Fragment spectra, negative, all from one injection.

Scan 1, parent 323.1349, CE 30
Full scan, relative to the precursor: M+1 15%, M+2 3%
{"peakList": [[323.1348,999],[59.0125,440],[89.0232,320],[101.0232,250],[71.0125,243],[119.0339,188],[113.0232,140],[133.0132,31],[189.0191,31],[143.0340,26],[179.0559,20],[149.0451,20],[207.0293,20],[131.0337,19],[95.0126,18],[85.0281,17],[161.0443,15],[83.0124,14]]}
Fragment formulas: 119.0339 C4H7O4-, 113.0232 C5H5O3-, 101.0232 C4H5O3-, 89.0232 C3H5O3-, 71.0125 C3H3O2-, 59.0125 C2H3O2-. Ion C13H23O9-, likely [M-H]- of C13H24O9; structure open. Elutes at 7.7 min.

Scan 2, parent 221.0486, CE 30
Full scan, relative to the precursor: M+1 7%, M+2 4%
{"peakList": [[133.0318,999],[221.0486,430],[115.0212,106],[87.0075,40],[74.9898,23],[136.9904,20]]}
Peaks explained: 133.0318 C5H9O2S-, 115.0212 C5H7OS-, 87.0075 C3H3O3-. Best ion formula, uncertain: C8H13O5S-. Elutes at 7.6 min.

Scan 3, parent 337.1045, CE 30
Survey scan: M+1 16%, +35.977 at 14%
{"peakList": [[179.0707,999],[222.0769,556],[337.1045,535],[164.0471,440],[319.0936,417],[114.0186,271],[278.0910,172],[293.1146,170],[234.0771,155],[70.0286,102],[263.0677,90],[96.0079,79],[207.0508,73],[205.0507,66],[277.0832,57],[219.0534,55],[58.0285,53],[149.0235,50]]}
Assigned ions: 319.0936 C15H15N2O6-, 222.0769 C11H12NO4-, 179.0707 C10H11O3-, 114.0186 C4H4NO3-. Ion C15H17N2O7-, likely [M-H]- of C15H18N2O7; structure open. Elutes at 6.6 min.
Structure candidates for C15H18N2O7 [M-H]-, most likely first: COc1cc(C=CC(=O)NC(CC(N)=O)C(=O)O)cc(OC)c1O (in silico) 22%; other 78%

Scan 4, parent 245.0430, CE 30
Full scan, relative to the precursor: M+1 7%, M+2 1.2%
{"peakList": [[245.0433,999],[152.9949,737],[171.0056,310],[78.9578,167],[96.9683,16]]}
Assigned ions: 171.0056 C3H8O6P-, 152.9949 C3H6O5P-. Ion formula C6H14O8P-; adduct and structure open. Elutes at 8.5 min.

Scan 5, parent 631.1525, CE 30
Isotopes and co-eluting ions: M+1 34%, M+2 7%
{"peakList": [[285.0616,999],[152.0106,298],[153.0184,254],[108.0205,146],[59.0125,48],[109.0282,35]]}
Ion formula C26H31O18-; adduct and structure open. Another ion of the same compound would help confirm this. Elutes at 6.7 min.

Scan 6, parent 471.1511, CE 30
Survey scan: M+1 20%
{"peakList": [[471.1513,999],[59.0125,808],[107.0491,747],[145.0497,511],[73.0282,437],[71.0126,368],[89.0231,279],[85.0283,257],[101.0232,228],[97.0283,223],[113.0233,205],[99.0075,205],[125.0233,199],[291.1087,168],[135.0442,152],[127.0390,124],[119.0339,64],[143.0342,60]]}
Assigned ions: 107.0491 C7H7O-, 59.0125 C2H3O2-. Ion C21H27O12-, likely [M-H]- of C21H28O12; structure open. Elutes at 7.4 min.

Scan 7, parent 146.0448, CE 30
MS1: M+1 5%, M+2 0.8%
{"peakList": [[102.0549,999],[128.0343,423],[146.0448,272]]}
Peaks explained: 128.0343 C5H6NO3-, 102.0549 C4H8NO2-. Ion C5H8NO4-, likely [M-H]- of C5H9NO4; structure open. Elutes at 8.7 min.

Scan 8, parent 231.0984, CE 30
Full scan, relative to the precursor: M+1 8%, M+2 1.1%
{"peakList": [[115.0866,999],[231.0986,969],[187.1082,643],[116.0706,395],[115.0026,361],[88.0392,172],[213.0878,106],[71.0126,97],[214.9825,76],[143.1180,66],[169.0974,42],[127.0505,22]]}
Assigned ions: 187.1082 C8H15N2O3-, 116.0706 C5H10NO2-, 115.0866 C5H11N2O-, 115.0026 C4H3O4-. Ion formula C9H15N2O5-; adduct and structure open. Elutes at 8.2 min.

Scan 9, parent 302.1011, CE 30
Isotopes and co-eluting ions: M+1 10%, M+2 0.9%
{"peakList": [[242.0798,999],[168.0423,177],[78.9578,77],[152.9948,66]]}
Assigned ions: 242.0798 C7H17NO6P-, 168.0423 C4H11NO4P-, 152.9948 C3H6O5P-, 78.9578 O3P-. Ion formula C9H21NO8P-; adduct and structure open. Elutes at 8.5 min.
Structure candidates, most likely first: Glycero-3-phosphocholine, C[N+](C)(C)CCOP(=O)([O-])OCC(O)CO as [M+HCOO]- 28%; CN(C)CCOP(=O)(O)OCC(O)CO as [M+CH3COO]- 9%; beta-glycerylphosphocholine, C[N+](C)(C)CCOP(=O)([O-])OC(CO)CO as [M+HCOO]- 5%; other 58%

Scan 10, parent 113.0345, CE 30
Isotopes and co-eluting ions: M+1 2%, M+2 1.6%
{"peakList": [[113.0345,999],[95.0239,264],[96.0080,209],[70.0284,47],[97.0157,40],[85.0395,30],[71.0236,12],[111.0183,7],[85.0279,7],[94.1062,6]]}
Peaks explained: 96.0080 C4H2NO2-, 95.0239 C4H3N2O-, 70.0284 C3H4NO-. Ion formula C4H5N2O2-; adduct and structure open. Elutes at 8.6 min.

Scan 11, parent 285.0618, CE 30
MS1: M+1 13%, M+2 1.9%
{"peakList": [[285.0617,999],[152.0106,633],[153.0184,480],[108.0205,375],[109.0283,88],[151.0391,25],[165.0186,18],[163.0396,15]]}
Peaks explained: 153.0184 C7H5O4-, 109.0283 C6H5O2-. Ion formula C12H13O8-; adduct and structure open. Elutes at 6.7 min.

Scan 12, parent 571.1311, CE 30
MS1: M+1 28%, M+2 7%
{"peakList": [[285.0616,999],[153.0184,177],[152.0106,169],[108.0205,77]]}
Fragment formulas: 285.0616 C12H13O8-, 153.0184 C7H5O4-. Ion formula C24H27O16-; adduct and structure open. Likely class: Organooxygen compounds. Elutes at 6.7 min.

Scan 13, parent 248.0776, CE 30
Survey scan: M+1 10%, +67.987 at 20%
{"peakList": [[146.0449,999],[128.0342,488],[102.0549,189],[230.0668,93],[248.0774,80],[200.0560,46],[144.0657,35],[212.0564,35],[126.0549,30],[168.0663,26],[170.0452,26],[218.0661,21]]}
Main product ions: 230.0668 C9H12NO6-, 200.0560 C8H10NO5-, 146.0449 C5H8NO4-, 128.0342 C5H6NO3-, 102.0549 C4H8NO2-. Ion C9H14NO7-, likely [M-H]- of C9H15NO7; structure open. Likely class: Carboxylic acids and derivatives. Elutes at 8.7 min.
Structure candidates for C9H15NO7 [M-H]-, most likely first: O=C(O)CCC(NC(=O)CC(O)CO)C(=O)O (in silico) 19%; other 81%

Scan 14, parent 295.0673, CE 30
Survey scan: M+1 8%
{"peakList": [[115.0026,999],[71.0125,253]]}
Ion C10H15O10-, likely [M-H]- of C10H16O10; structure open. Elutes at 7.6 min.
Structure candidates for C10H16O10 [M-H]-, most likely first: O=C(O)C=CC(=O)OC(O)C(O)C(O)C(O)C(O)CO 14%; Malic acid-1-O-glucopyranoside, O=C(O)CC(OC1OC(CO)C(O)C(O)C1O)C(=O)O 7%; O=CC(OC(=O)C(O)CC(=O)O)C(O)C(O)C(O)CO 3%; other 76%

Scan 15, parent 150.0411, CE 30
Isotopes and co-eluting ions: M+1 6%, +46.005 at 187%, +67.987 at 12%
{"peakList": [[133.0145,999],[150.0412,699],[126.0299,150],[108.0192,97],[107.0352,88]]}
Peaks explained: 108.0192 C4H2N3O-, 107.0352 C4H3N4-. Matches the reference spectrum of guanine. Formula C5H5N5O, ion [M-H]-, structure N=c1nc(O)c2nc[nH]c2[nH]1. Elutes at 6.4 min.

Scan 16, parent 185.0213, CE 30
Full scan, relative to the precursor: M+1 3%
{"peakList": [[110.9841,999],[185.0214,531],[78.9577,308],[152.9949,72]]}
Fragment formulas: 152.9949 C3H6O5P-, 110.9841 CH4O4P-, 78.9577 O3P-. Ion formula C4H10O6P-; adduct and structure open. Elutes at 7.7 min.

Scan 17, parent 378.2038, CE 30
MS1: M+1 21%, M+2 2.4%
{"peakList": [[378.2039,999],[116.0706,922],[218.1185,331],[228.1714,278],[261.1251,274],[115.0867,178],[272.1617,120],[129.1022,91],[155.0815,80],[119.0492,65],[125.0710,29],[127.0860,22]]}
Ion formula C19H28N3O5-; adduct and structure open. Elutes at 6.8 min.

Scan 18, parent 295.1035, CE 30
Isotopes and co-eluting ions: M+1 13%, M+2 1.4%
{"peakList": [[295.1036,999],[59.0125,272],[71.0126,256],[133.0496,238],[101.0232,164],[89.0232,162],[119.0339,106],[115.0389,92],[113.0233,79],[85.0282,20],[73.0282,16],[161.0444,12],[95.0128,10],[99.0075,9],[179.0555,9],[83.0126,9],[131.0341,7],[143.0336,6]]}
Assigned ions: 133.0496 C5H9O4-, 71.0126 C3H3O2-, 59.0125 C2H3O2-. Ion C11H19O9-, likely [M-H]- of C11H20O9; structure open. Elutes at 8.1 min.

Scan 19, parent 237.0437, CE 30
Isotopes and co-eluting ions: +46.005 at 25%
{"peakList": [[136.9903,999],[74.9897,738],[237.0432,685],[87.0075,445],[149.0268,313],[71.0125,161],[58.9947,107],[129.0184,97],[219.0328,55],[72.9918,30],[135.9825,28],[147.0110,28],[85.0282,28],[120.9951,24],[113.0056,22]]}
Fragment formulas: 149.0268 C5H9O3S-, 136.9903 C3H5O4S-, 87.0075 C3H3O3-, 74.9897 C2H3OS-. Ion formula C8H13O6S-; adduct and structure open. Elutes at 8.6 min.

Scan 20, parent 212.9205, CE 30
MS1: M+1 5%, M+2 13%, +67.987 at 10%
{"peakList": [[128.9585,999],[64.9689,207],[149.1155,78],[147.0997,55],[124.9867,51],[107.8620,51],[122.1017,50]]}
Unknown. Elutes at 7.0 min.

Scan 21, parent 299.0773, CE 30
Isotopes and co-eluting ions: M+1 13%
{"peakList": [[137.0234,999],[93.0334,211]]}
Main product ions: 137.0234 C7H5O3-, 93.0334 C6H5O-. Ion C13H15O8-, likely [M-H]- of C13H16O8; structure open. Elutes at 7.5 min.
Structure candidates for C13H16O8 [M-H]-, most likely first: Benzoic acid + 1O, O-Hex, O=C(O)c1ccc(OC2OC(CO)C(O)C(O)C2O)cc1 15%; other 85%

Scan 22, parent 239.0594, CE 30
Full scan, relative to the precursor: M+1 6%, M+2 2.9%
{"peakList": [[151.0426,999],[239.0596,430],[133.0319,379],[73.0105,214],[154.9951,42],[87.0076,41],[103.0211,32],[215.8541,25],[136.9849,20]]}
Best ion formula, uncertain: C8H15O6S-. Elutes at 7.7 min.

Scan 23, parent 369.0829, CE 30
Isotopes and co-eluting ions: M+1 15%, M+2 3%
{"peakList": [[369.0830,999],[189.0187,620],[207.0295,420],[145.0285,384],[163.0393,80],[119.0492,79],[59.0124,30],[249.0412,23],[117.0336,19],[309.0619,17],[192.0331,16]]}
Peaks explained: 207.0295 C10H7O5-, 163.0393 C9H7O3-, 145.0285 C9H5O2-, 119.0492 C8H7O-. Ion C16H17O10-, likely [M-H]- of C16H18O10; structure open. Elutes at 6.5 min.

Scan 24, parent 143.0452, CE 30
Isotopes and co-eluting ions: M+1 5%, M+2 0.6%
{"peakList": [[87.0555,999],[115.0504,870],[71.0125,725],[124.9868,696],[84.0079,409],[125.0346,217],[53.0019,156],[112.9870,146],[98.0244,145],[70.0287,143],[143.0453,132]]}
Peaks explained: 115.0504 C4H7N2O2-, 87.0555 C3H7N2O-, 84.0079 C3H2NO2-, 71.0125 C3H3O2-. Level 4: C5H7N2O3-. Elutes at 6.7 min.

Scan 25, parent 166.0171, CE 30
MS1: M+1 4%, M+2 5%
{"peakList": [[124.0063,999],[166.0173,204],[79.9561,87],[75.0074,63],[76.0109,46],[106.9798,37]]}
Assigned ions: 124.0063 C2H6NO3S-, 75.0074 C2H3O3-. Ion formula C4H8NO4S-; adduct and structure open. Elutes at 8.2 min.

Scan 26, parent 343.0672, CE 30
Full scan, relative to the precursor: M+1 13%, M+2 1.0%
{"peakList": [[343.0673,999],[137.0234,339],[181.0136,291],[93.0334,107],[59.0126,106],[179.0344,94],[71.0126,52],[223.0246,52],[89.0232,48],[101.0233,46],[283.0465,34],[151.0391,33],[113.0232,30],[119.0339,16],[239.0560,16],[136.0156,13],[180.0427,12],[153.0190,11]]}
Main product ions: 181.0136 C8H5O5-, 179.0344 C9H7O4-, 137.0234 C7H5O3-, 93.0334 C6H5O-, 71.0126 C3H3O2-, 59.0126 C2H3O2-. Ion C14H15O10-, likely [M-H]- of C14H16O10; structure open. Elutes at 6.6 min.

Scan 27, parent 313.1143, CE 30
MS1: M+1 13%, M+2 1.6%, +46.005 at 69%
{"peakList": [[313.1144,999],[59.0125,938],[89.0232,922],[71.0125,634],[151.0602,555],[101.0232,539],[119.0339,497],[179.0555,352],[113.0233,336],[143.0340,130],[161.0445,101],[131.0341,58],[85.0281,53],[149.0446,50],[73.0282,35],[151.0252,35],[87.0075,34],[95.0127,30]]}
Assigned ions: 151.0602 C5H11O5-, 119.0339 C4H7O4-, 101.0232 C4H5O3-, 89.0232 C3H5O3-, 71.0125 C3H3O2-, 59.0125 C2H3O2-. Ion formula C11H21O10-; adduct and structure open. Elutes at 8.4 min.

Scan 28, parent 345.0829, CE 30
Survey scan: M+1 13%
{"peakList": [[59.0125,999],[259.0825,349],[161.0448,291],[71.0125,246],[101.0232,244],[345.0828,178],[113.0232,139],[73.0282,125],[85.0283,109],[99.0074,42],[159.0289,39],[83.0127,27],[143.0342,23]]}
Fragment formulas: 259.0825 C11H15O7-, 59.0125 C2H3O2-. Ion formula C14H17O10-; adduct and structure open. Elutes at 8.4 min.

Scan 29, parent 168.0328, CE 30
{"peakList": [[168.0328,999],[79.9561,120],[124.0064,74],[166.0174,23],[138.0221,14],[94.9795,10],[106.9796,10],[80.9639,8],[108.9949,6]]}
Main product ions: 138.0221 C3H8NO3S-, 124.0064 C2H6NO3S-, 94.9795 CH3O3S-. Best formula C4H11NO4S as [M-H]-; not identified further. Elutes at 7.6 min.

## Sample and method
Source: Arabidopsis thaliana
Acquired on: Thermo Q Exactive HF hybrid Orbitrap
This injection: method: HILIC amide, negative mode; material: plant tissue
Data set: Arabidopsis Nit1 knockout metabolomics
